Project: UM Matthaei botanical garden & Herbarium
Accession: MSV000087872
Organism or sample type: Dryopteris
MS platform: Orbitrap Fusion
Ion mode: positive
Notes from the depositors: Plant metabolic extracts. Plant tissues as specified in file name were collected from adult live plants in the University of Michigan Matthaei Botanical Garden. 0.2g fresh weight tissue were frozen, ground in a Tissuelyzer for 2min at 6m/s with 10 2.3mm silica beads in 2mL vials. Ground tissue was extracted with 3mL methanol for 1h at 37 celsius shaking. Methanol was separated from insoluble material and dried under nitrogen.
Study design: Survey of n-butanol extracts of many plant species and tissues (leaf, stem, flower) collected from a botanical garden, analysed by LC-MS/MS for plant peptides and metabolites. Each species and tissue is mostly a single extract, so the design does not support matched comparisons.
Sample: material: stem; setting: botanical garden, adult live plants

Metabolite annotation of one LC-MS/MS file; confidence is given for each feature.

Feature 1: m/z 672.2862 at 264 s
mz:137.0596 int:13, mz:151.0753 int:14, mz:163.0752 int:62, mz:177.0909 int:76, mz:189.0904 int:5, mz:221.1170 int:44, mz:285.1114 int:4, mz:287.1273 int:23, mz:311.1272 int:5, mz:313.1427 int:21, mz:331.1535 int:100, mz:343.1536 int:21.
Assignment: C31H46NO15+; most likely C31H42O15 as [M+NH4]+. No structure assigned. Class: 2-arylbenzofuran flavonoids.
Fragment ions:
  m/z 137.0596 C8H9O2+
  m/z 151.0753 C9H11O2+
  m/z 163.0752 C10H11O2+
  m/z 177.0909 C11H13O2+
  m/z 189.0904 C12H13O2+
  m/z 221.1170 C13H17O3+
  m/z 285.1114 C17H17O4+
  m/z 287.1273 C17H19O4+
  m/z 311.1272 C19H19O4+
  m/z 313.1427 C19H21O4+
  m/z 331.1535 C19H23O5+
  m/z 343.1536 C20H23O5+
Ranked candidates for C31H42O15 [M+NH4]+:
  COc1cc(C2Oc3c(OC)cc(CCCO)cc3C2COC2OC(COC3OCC(O)(CO)C3O)C(O)C(O)C2O)ccc1O 0.08
  COc1cc(C2Oc3c(OC)cc(CCCO)cc3C2COC2OC(COC3OCC(O)C(O)C3O)C(O)C(O)C2O)ccc1O (in silico) 0.05
  none of these 0.87

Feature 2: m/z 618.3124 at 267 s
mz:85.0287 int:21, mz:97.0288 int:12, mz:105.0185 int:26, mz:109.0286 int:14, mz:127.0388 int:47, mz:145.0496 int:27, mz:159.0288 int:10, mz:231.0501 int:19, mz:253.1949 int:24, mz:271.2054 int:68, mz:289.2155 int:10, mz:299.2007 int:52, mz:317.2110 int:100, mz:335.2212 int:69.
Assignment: C29H48NO13+; most likely C29H44O13 as [M+NH4]+. No structure assigned.
Fragment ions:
  m/z 85.0287 C4H5O2+
  m/z 97.0288 C5H5O2+
  m/z 105.0185 C3H5O4+
  m/z 109.0286 C6H5O2+
  m/z 127.0388 C6H7O3+
  m/z 145.0496 C6H9O4+
  m/z 159.0288 C6H7O5+
  m/z 231.0501 C9H11O7+
  m/z 253.1949 C19H25+
  m/z 271.2054 C19H27O+
  m/z 289.2155 C19H29O2+
  m/z 299.2007 C20H27O2+
  m/z 317.2110 C20H29O3+
  m/z 335.2212 C20H31O4+

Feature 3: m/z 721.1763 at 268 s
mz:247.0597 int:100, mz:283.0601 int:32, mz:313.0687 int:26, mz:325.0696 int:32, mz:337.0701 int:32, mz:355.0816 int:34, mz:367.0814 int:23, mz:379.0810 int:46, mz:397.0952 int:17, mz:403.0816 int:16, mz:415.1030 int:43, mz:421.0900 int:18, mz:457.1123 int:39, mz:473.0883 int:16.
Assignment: C36H33O16+; most likely C36H32O16 as [M+H]+. No structure assigned.
Fragment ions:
  m/z 247.0597 C13H11O5+
  m/z 283.0601 C16H11O5+
  m/z 325.0696 C18H13O6+
  m/z 337.0701 C19H13O6+
  m/z 355.0816 C19H15O7+
  m/z 367.0814 C20H15O7+
  m/z 379.0810 C21H15O7+
  m/z 403.0816 C23H15O7+
  m/z 415.1030 C21H19O9+
  m/z 457.1123 C23H21O10+
  m/z 473.0883 C26H17O9+

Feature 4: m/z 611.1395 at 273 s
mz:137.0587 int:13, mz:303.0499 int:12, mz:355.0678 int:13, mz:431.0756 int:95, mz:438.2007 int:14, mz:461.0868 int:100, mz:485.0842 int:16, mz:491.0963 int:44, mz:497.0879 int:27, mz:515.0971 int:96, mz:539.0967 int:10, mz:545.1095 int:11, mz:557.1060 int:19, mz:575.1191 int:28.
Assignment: C30H27O14+; most likely C30H26O14 as [M+H]+. No structure assigned.
Fragment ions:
  m/z 303.0499 C15H11O7+
  m/z 355.0678 C15H15O10+
  m/z 431.0756 C24H15O8+
  m/z 461.0868 C25H17O9+
  m/z 491.0963 C26H19O10+
  m/z 497.0879 C28H17O9+
  m/z 515.0971 C28H19O10+
  m/z 539.0967 C30H19O10+
  m/z 545.1095 C29H21O11+
  m/z 557.1060 C30H21O11+
  m/z 575.1191 C30H23O12+

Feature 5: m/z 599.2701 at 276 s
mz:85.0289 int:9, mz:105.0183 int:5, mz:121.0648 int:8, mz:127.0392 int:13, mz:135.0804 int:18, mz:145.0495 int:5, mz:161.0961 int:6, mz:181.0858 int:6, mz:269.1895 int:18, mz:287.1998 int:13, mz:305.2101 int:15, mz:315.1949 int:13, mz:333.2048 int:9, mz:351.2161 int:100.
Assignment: C29H43O13+; most likely C29H42O13 as [M+H]+. No structure assigned. Class: Prenol lipids.
Fragment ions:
  m/z 85.0289 C4H5O2+
  m/z 105.0183 C3H5O4+
  m/z 121.0648 C8H9O+
  m/z 127.0392 C6H7O3+
  m/z 135.0804 C9H11O+
  m/z 145.0495 C6H9O4+
  m/z 161.0961 C11H13O+
  m/z 181.0858 C10H13O3+
  m/z 269.1895 C19H25O+
  m/z 287.1998 C19H27O2+
  m/z 305.2101 C19H29O3+
  m/z 315.1949 C20H27O3+
  m/z 333.2048 C20H29O4+
  m/z 351.2161 C20H31O5+

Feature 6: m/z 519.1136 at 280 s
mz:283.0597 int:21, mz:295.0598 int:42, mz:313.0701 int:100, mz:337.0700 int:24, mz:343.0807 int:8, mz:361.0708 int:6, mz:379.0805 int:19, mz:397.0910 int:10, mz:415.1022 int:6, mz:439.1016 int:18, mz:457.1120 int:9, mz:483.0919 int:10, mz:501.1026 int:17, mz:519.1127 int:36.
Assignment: C24H23O13+; most likely C24H22O13 as [M+H]+. No structure assigned.
Fragment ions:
  m/z 283.0597 C16H11O5+
  m/z 295.0598 C17H11O5+
  m/z 313.0701 C17H13O6+
  m/z 337.0700 C19H13O6+
  m/z 343.0807 C18H15O7+
  m/z 361.0708 C21H13O6+
  m/z 379.0805 C21H15O7+
  m/z 397.0910 C21H17O8+
  m/z 415.1022 C21H19O9+
  m/z 439.1016 C23H19O9+
  m/z 457.1120 C23H21O10+
  m/z 483.0919 C24H19O11+
  m/z 501.1026 C24H21O12+
  m/z 519.1127 C24H23O13+ (precursor)

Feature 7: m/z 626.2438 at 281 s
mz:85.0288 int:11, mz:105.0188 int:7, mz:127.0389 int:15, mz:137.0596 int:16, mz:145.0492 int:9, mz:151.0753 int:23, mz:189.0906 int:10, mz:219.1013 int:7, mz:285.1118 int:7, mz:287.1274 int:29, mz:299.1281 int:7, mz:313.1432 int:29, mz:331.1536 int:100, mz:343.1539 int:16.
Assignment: C29H40NO14+; most likely C29H36O14 as [M+NH4]+. No structure assigned.
Fragment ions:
  m/z 85.0288 C4H5O2+
  m/z 105.0188 C3H5O4+
  m/z 127.0389 C6H7O3+
  m/z 137.0596 C8H9O2+
  m/z 145.0492 C6H9O4+
  m/z 151.0753 C9H11O2+
  m/z 189.0906 C12H13O2+
  m/z 219.1013 C13H15O3+
  m/z 285.1118 C17H17O4+
  m/z 287.1274 C17H19O4+
  m/z 299.1281 C18H19O4+
  m/z 313.1432 C19H21O4+
  m/z 331.1536 C19H23O5+
  m/z 343.1539 C20H23O5+
Ranked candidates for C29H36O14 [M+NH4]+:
  COc1cc(C2Oc3c(OC)cc(CCCO)cc3C2COC2OC(COC(=O)CC(=O)O)C(O)C(O)C2O)ccc1O (in silico) 0.21
  none of these 0.79

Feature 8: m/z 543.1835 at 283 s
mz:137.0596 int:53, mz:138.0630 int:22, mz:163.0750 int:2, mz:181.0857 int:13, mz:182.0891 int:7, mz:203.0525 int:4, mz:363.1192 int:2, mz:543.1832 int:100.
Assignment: C26H32NaO11+; most likely C26H32O11 as [M+Na]+. No structure assigned.
Fragment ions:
  m/z 137.0596 C8H9O2+
  m/z 163.0750 C10H11O2+
  m/z 181.0857 C10H13O3+
  m/z 203.0525 C6H12NaO6+
  m/z 363.1192 C20H20NaO5+
  m/z 543.1832 C26H32NaO11+ (precursor)
Ranked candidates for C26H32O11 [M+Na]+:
  Matairesinoside, COc1cc(CC2COC(=O)C2Cc2ccc(OC3OC(CO)C(O)C(O)C3O)c(OC)c2)ccc1O 0.22
  COc1cc(C2Oc3c(OC)cc(C=CCOC4OC(CO)C(O)C(O)C4O)cc3C2CO)ccc1O 0.05
  Styraxlignolide d, COc1cc(CC2C(=O)OCC2Cc2ccc(OC3OC(CO)C(O)C(O)C3O)c(OC)c2)ccc1O 0.04
  none of these 0.69

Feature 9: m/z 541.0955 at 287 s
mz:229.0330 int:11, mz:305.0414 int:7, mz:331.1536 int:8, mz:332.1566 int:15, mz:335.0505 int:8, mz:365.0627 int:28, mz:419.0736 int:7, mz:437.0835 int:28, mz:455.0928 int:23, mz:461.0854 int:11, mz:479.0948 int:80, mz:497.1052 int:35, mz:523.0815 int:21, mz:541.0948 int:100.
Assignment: C24H22NaO13+; most likely C24H22O13 as [M+Na]+. No structure assigned.
Fragment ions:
  m/z 229.0330 C7H10NaO7+
  m/z 305.0414 C16H10NaO5+
  m/z 365.0627 C18H14NaO7+
  m/z 419.0736 C21H16NaO8+
  m/z 437.0835 C21H18NaO9+
  m/z 461.0854 C23H18NaO9+
  m/z 479.0948 C23H20NaO10+
  m/z 497.1052 C23H22NaO11+
  m/z 541.0948 C24H22NaO13+ (precursor)
Ranked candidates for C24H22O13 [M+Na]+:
  O=C(O)CC(=O)OCC1OC(c2c(O)cc3oc(-c4ccc(O)cc4)cc(=O)c3c2O)C(O)C(O)C1O (in silico) 0.07
  O=C(O)CC(=O)OCC1OC(c2c(O)cc(O)c3c(=O)cc(-c4ccc(O)cc4)oc23)C(O)C(O)C1O 0.05
  none of these 0.88

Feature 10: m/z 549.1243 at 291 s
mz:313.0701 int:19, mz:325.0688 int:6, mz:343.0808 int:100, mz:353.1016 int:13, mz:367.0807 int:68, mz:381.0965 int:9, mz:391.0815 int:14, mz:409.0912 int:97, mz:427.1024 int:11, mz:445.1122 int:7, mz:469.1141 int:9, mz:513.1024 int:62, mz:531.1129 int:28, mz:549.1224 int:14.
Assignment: C25H25O14+; most likely C25H24O14 as [M+H]+. No structure assigned. Class: Flavonoids.
Fragment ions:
  m/z 313.0701 C17H13O6+
  m/z 343.0808 C18H15O7+
  m/z 353.1016 C20H17O6+
  m/z 367.0807 C20H15O7+
  m/z 381.0965 C21H17O7+
  m/z 391.0815 C22H15O7+
  m/z 409.0912 C22H17O8+
  m/z 427.1024 C22H19O9+
  m/z 445.1122 C22H21O10+
  m/z 469.1141 C24H21O10+
  m/z 513.1024 C25H21O12+
  m/z 531.1129 C25H23O13+
  m/z 549.1224 C25H25O14+ (precursor)
Ranked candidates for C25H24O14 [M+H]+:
  COc1cc(-c2cc(=O)c3c(O)c(C4OC(COC(=O)CC(=O)O)C(O)C(O)C4O)c(O)cc3o2)ccc1O (in silico) 0.16
  COc1ccc(-c2cc(=O)c3c(O)c(C4OC(COC(=O)CC(=O)O)C(O)C(O)C4O)c(O)cc3o2)cc1O (in silico) 0.03
  none of these 0.81

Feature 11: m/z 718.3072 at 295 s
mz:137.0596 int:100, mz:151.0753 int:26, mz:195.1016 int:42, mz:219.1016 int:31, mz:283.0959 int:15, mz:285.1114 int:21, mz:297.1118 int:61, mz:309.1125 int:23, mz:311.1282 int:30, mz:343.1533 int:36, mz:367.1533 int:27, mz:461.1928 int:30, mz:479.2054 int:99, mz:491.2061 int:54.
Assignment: C36H48NO14+; most likely C36H44O14 as [M+NH4]+. No structure assigned.
Fragment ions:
  m/z 137.0596 C8H9O2+
  m/z 151.0753 C9H11O2+
  m/z 195.1016 C11H15O3+
  m/z 219.1016 C13H15O3+
  m/z 283.0959 C17H15O4+
  m/z 285.1114 C17H17O4+
  m/z 297.1118 C18H17O4+
  m/z 309.1125 C19H17O4+
  m/z 311.1282 C19H19O4+
  m/z 343.1533 C20H23O5+
  m/z 367.1533 C22H23O5+
  m/z 479.2054 C28H31O7+
  m/z 491.2061 C29H31O7+

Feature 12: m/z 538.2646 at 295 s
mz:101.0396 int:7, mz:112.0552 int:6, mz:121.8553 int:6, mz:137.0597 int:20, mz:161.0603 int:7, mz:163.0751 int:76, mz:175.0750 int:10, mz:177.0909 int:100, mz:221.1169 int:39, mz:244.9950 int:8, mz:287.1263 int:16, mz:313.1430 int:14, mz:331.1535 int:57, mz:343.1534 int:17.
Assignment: C27H40NO10+; most likely C27H36O10 as [M+NH4]+. No structure assigned.
Fragment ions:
  m/z 101.0396 C8H5+
  m/z 137.0597 C8H9O2+
  m/z 161.0603 C10H9O2+
  m/z 163.0751 C10H11O2+
  m/z 175.0750 C11H11O2+
  m/z 177.0909 C11H13O2+
  m/z 221.1169 C13H17O3+
  m/z 313.1430 C19H21O4+
  m/z 331.1535 C19H23O5+
  m/z 343.1534 C20H23O5+
Ranked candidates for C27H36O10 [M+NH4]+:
  COc1cc(C2Oc3c(OC)cc(CCCO)cc3C2COC2CC(CO)C(O)C(O)C2O)ccc1O 0.18
  none of these 0.82

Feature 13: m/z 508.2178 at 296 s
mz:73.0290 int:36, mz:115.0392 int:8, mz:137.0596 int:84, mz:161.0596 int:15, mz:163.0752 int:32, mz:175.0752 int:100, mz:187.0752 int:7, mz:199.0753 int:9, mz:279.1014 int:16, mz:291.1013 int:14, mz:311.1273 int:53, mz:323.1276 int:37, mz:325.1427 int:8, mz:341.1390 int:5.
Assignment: C25H34NO10+; most likely C25H30O10 as [M+NH4]+. No structure assigned.
Fragment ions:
  m/z 73.0290 C3H5O2+
  m/z 115.0392 C5H7O3+
  m/z 137.0596 C8H9O2+
  m/z 161.0596 C10H9O2+
  m/z 163.0752 C10H11O2+
  m/z 175.0752 C11H11O2+
  m/z 187.0752 C12H11O2+
  m/z 199.0753 C13H11O2+
  m/z 279.1014 C18H15O3+
  m/z 311.1273 C19H19O4+
  m/z 325.1427 C20H21O4+
  m/z 341.1390 C20H21O5+

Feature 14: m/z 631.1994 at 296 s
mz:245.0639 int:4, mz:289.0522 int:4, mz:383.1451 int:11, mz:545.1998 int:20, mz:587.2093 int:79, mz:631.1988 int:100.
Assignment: C29H36NaO14+; most likely C29H36O14 as [M+Na]+. No structure assigned.
Fragment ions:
  m/z 245.0639 C8H14NaO7+
  m/z 289.0522 C9H14NaO9+
  m/z 383.1451 C20H24NaO6+
  m/z 545.1998 C26H34NaO11+
  m/z 587.2093 C28H36NaO12+
  m/z 631.1988 C29H36NaO14+ (precursor)

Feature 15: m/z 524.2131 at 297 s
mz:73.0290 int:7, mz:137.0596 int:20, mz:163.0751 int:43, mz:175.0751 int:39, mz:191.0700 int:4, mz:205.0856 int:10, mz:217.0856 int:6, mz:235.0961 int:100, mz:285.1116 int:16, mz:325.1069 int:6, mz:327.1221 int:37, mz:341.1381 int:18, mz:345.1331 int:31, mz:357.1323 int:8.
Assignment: C25H34NO11+; most likely C25H30O11 as [M+NH4]+. No structure assigned.
Fragment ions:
  m/z 73.0290 C3H5O2+
  m/z 137.0596 C8H9O2+
  m/z 163.0751 C10H11O2+
  m/z 175.0751 C11H11O2+
  m/z 191.0700 C11H11O3+
  m/z 205.0856 C12H13O3+
  m/z 217.0856 C13H13O3+
  m/z 235.0961 C13H15O4+
  m/z 285.1116 C17H17O4+
  m/z 327.1221 C19H19O5+
  m/z 341.1381 C20H21O5+
  m/z 345.1331 C19H21O6+
  m/z 357.1323 C20H21O6+

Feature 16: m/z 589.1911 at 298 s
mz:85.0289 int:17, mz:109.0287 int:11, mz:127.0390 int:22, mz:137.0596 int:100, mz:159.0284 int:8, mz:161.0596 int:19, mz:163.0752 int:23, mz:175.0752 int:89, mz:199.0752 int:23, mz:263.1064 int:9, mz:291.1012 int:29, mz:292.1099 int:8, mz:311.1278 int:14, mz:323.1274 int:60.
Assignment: Composition C29H33O13+; not identified further.
Fragment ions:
  m/z 85.0289 C4H5O2+
  m/z 109.0287 C6H5O2+
  m/z 127.0390 C6H7O3+
  m/z 137.0596 C8H9O2+
  m/z 159.0284 C6H7O5+
  m/z 161.0596 C10H9O2+
  m/z 163.0752 C10H11O2+
  m/z 175.0752 C11H11O2+
  m/z 199.0752 C13H11O2+
  m/z 263.1064 C18H15O2+
  m/z 291.1012 C19H15O3+
  m/z 311.1278 C19H19O4+
  m/z 323.1274 C20H19O4+

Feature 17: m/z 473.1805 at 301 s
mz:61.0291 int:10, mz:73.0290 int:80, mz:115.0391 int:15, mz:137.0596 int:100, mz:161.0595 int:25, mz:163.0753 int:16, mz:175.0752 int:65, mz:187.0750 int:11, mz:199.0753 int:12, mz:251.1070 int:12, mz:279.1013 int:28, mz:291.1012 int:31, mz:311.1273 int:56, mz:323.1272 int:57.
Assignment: Composition C25H29O9+; not identified further.
Fragment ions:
  m/z 61.0291 C2H5O2+
  m/z 73.0290 C3H5O2+
  m/z 115.0391 C5H7O3+
  m/z 137.0596 C8H9O2+
  m/z 161.0595 C10H9O2+
  m/z 163.0753 C10H11O2+
  m/z 175.0752 C11H11O2+
  m/z 187.0750 C12H11O2+
  m/z 199.0753 C13H11O2+
  m/z 251.1070 C17H15O2+
  m/z 279.1013 C18H15O3+
  m/z 291.1012 C19H15O3+
  m/z 311.1273 C19H19O4+
  m/z 323.1272 C20H19O4+

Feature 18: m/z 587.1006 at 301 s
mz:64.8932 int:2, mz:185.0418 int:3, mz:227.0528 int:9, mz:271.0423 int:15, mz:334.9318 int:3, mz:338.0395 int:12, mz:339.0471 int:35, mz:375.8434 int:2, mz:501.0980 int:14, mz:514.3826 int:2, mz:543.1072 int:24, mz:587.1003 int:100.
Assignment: C25H24NaO15+; most likely C25H24O15 as [M+Na]+. No structure assigned.
Fragment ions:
  m/z 185.0418 C6H10NaO5+
  m/z 227.0528 C8H12NaO6+
  m/z 271.0423 C9H12NaO8+
  m/z 338.0395 C16H11NaO7+•
  m/z 339.0471 C16H12NaO7+
  m/z 587.1003 C25H24NaO15+ (precursor)
Ranked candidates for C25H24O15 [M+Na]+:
  Isorhamnetin 3-(6''-malonylglucoside), COc1cc(-c2oc3cc(O)cc(O)c3c(=O)c2OC2OC(COC(=O)CC(=O)O)C(O)C(O)C2O)ccc1O 0.23
  COc1cc(O)c2c(=O)c(OC3OC(COC(=O)CC(=O)O)C(O)C(O)C3O)c(-c3ccc(O)c(O)c3)oc2c1 (in silico) 0.09
  COc1ccc(-c2oc3cc(O)cc(O)c3c(=O)c2OC2OC(COC(=O)CC(=O)O)C(O)C(O)C2O)cc1O (in silico) 0.03
  none of these 0.65

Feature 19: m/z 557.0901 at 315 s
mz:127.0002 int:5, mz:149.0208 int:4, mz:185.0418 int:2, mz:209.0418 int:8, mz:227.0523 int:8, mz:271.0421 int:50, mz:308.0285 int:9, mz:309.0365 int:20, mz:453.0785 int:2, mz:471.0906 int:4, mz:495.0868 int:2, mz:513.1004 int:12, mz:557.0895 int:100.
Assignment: C24H22NaO14+; most likely C24H22O14 as [M+Na]+. No structure assigned. Class: Flavonoids.
Fragment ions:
  m/z 127.0002 C3H4NaO4+
  m/z 149.0208 C6H6NaO3+
  m/z 185.0418 C6H10NaO5+
  m/z 209.0418 C8H10NaO5+
  m/z 227.0523 C8H12NaO6+
  m/z 271.0421 C9H12NaO8+
  m/z 308.0285 C15H9NaO6+•
  m/z 309.0365 C15H10NaO6+
  m/z 453.0785 C21H18NaO10+
  m/z 471.0906 C21H20NaO11+
  m/z 513.1004 C23H22NaO12+
  m/z 557.0895 C24H22NaO14+ (precursor)
Ranked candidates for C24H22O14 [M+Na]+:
  UNII-Y21Y84KXUM, O=C(O)CC(=O)OCC1OC(Oc2c(-c3ccc(O)cc3)oc3cc(O)cc(O)c3c2=O)C(O)C(O)C1O 0.49
  O=C(O)CC(=O)OC1C(O)C(CO)OC(Oc2c(-c3ccc(O)cc3)oc3cc(O)cc(O)c3c2=O)C1O 0.13
  O=C(O)CC(=O)OC1C(CO)OC(Oc2c(-c3ccc(O)cc3)oc3cc(O)cc(O)c3c2=O)C(O)C1O 0.11
  none of these 0.27

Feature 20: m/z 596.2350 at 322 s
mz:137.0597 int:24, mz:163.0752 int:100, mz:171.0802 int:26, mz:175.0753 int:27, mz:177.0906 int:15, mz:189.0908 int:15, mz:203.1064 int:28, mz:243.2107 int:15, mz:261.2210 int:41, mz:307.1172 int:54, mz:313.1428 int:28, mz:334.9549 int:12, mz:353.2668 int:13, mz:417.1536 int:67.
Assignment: C28H38NO13+; most likely C28H34O13 as [M+NH4]+. No structure assigned.
Fragment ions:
  m/z 137.0597 C8H9O2+
  m/z 163.0752 C10H11O2+
  m/z 171.0802 C12H11O+
  m/z 175.0753 C11H11O2+
  m/z 177.0906 C11H13O2+
  m/z 189.0908 C12H13O2+
  m/z 203.1064 C13H15O2+
  m/z 243.2107 C18H27+
  m/z 261.2210 C18H29O+
  m/z 307.1172 C16H19O6+
  m/z 313.1428 C19H21O4+
  m/z 417.1536 C22H25O8+

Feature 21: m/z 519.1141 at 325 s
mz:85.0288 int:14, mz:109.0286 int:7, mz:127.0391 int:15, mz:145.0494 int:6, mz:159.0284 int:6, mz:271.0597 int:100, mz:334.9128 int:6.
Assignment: C24H23O13+; most likely C24H22O13 as [M+H]+. No structure assigned.
Fragment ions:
  m/z 85.0288 C4H5O2+
  m/z 109.0286 C6H5O2+
  m/z 127.0391 C6H7O3+
  m/z 145.0494 C6H9O4+
  m/z 159.0284 C6H7O5+
  m/z 271.0597 C15H11O5+

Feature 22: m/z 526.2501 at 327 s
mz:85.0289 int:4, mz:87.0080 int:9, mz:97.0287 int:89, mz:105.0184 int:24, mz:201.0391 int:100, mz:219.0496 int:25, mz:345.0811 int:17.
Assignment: C22H40NO13+; most likely C22H36O13 as [M+NH4]+. No structure assigned.
Fragment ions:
  m/z 85.0289 C4H5O2+
  m/z 87.0080 C3H3O3+
  m/z 97.0287 C5H5O2+
  m/z 105.0184 C3H5O4+
  m/z 201.0391 C8H9O6+
  m/z 219.0496 C8H11O7+

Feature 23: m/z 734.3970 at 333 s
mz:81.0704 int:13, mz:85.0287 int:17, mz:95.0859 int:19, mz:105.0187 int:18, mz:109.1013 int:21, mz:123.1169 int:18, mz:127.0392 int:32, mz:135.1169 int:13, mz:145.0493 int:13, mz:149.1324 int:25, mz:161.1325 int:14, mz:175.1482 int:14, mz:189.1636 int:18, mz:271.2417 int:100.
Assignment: C35H60NO15+; most likely C35H56O15 as [M+NH4]+. No structure assigned.
Fragment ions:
  m/z 81.0704 C6H9+
  m/z 85.0287 C4H5O2+
  m/z 95.0859 C7H11+
  m/z 105.0187 C3H5O4+
  m/z 109.1013 C8H13+
  m/z 123.1169 C9H15+
  m/z 127.0392 C6H7O3+
  m/z 135.1169 C10H15+
  m/z 145.0493 C6H9O4+
  m/z 149.1324 C11H17+
  m/z 161.1325 C12H17+
  m/z 175.1482 C13H19+
  m/z 189.1636 C14H21+
  m/z 271.2417 C20H31+

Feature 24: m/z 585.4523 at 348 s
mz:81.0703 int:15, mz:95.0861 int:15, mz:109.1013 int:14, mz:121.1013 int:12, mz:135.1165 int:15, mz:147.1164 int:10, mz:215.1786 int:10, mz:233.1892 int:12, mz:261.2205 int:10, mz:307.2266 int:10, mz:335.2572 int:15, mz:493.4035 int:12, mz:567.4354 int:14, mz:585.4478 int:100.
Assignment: Not annotated.

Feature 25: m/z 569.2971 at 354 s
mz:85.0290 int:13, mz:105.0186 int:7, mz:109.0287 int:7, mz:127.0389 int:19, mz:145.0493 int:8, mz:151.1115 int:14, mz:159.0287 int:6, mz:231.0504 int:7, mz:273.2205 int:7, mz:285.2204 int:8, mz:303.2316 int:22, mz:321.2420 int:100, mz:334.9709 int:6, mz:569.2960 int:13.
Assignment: C29H45O11+; most likely C29H44O11 as [M+H]+. No structure assigned.
Fragment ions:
  m/z 85.0290 C4H5O2+
  m/z 105.0186 C3H5O4+
  m/z 109.0287 C6H5O2+
  m/z 127.0389 C6H7O3+
  m/z 145.0493 C6H9O4+
  m/z 151.1115 C10H15O+
  m/z 159.0287 C6H7O5+
  m/z 231.0504 C9H11O7+
  m/z 273.2205 C19H29O+
  m/z 285.2204 C20H29O+
  m/z 303.2316 C20H31O2+
  m/z 321.2420 C20H33O3+
  m/z 569.2960 C29H45O11+ (precursor)

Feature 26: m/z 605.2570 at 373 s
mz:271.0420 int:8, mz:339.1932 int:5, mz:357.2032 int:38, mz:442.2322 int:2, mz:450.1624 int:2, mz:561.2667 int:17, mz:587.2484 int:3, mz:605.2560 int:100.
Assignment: C29H42NaO12+; most likely C29H42O12 as [M+Na]+. No structure assigned.
Fragment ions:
  m/z 271.0420 C9H12NaO8+
  m/z 339.1932 C20H28NaO3+
  m/z 357.2032 C20H30NaO4+
  m/z 561.2667 C28H42NaO10+
  m/z 587.2484 C29H40NaO11+
  m/z 605.2560 C29H42NaO12+ (precursor)

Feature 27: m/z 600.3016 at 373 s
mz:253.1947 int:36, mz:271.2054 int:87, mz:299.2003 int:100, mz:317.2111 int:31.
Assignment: C29H46NO12+; most likely C29H42O12 as [M+NH4]+. No structure assigned.
Fragment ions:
  m/z 253.1947 C19H25+
  m/z 271.2054 C19H27O+
  m/z 299.2003 C20H27O2+
  m/z 317.2111 C20H29O3+

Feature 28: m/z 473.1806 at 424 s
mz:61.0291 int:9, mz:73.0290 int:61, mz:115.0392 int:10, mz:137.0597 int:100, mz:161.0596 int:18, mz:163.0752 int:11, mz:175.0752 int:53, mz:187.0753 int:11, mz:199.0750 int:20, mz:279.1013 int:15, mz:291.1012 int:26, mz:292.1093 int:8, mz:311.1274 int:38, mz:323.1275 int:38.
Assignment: Composition C25H29O9+; not identified further.
Fragment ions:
  m/z 61.0291 C2H5O2+
  m/z 73.0290 C3H5O2+
  m/z 115.0392 C5H7O3+
  m/z 137.0597 C8H9O2+
  m/z 161.0596 C10H9O2+
  m/z 163.0752 C10H11O2+
  m/z 175.0752 C11H11O2+
  m/z 187.0753 C12H11O2+
  m/z 199.0750 C13H11O2+
  m/z 279.1013 C18H15O3+
  m/z 291.1012 C19H15O3+
  m/z 311.1274 C19H19O4+
  m/z 323.1275 C20H19O4+

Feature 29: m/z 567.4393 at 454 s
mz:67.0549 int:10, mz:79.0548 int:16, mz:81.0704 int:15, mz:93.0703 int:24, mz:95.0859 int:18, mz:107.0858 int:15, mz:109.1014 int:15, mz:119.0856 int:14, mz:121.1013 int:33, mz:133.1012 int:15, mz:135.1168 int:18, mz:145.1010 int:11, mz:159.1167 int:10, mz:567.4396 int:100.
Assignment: Composition C37H59O4+; not identified further.
Fragment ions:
  m/z 67.0549 C5H7+
  m/z 79.0548 C6H7+
  m/z 81.0704 C6H9+
  m/z 93.0703 C7H9+
  m/z 95.0859 C7H11+
  m/z 107.0858 C8H11+
  m/z 109.1014 C8H13+
  m/z 119.0856 C9H11+
  m/z 121.1013 C9H13+
  m/z 133.1012 C10H13+
  m/z 135.1168 C10H15+
  m/z 145.1010 C11H13+
  m/z 159.1167 C12H15+
  m/z 567.4396 C37H59O4+ (precursor)

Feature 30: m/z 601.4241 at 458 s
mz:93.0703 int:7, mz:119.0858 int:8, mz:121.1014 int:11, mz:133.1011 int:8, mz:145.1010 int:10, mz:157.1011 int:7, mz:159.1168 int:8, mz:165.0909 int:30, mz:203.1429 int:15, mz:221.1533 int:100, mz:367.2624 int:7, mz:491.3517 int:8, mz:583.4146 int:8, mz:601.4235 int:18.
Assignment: Composition C40H57O4+; not identified further. Class: Prenol lipids.
Fragment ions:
  m/z 93.0703 C7H9+
  m/z 119.0858 C9H11+
  m/z 121.1014 C9H13+
  m/z 133.1011 C10H13+
  m/z 145.1010 C11H13+
  m/z 157.1011 C12H13+
  m/z 159.1168 C12H15+
  m/z 165.0909 C10H13O2+
  m/z 203.1429 C14H19O+
  m/z 221.1533 C14H21O2+
  m/z 367.2624 C25H35O2+
  m/z 491.3517 C33H47O3+
  m/z 583.4146 C40H55O3+
  m/z 601.4235 C40H57O4+ (precursor)

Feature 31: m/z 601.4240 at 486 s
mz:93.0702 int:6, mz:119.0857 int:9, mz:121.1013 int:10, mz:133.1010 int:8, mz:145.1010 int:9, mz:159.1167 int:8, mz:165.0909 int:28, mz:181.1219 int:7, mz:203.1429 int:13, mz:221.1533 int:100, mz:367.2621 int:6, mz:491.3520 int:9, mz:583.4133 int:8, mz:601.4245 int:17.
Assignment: Composition C40H57O4+; not identified further. Class: Prenol lipids.
Fragment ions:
  m/z 93.0702 C7H9+
  m/z 119.0857 C9H11+
  m/z 121.1013 C9H13+
  m/z 133.1010 C10H13+
  m/z 145.1010 C11H13+
  m/z 159.1167 C12H15+
  m/z 165.0909 C10H13O2+
  m/z 181.1219 C11H17O2+
  m/z 203.1429 C14H19O+
  m/z 221.1533 C14H21O2+
  m/z 367.2621 C25H35O2+
  m/z 491.3520 C33H47O3+
  m/z 583.4133 C40H55O3+
  m/z 601.4245 C40H57O4+ (precursor)
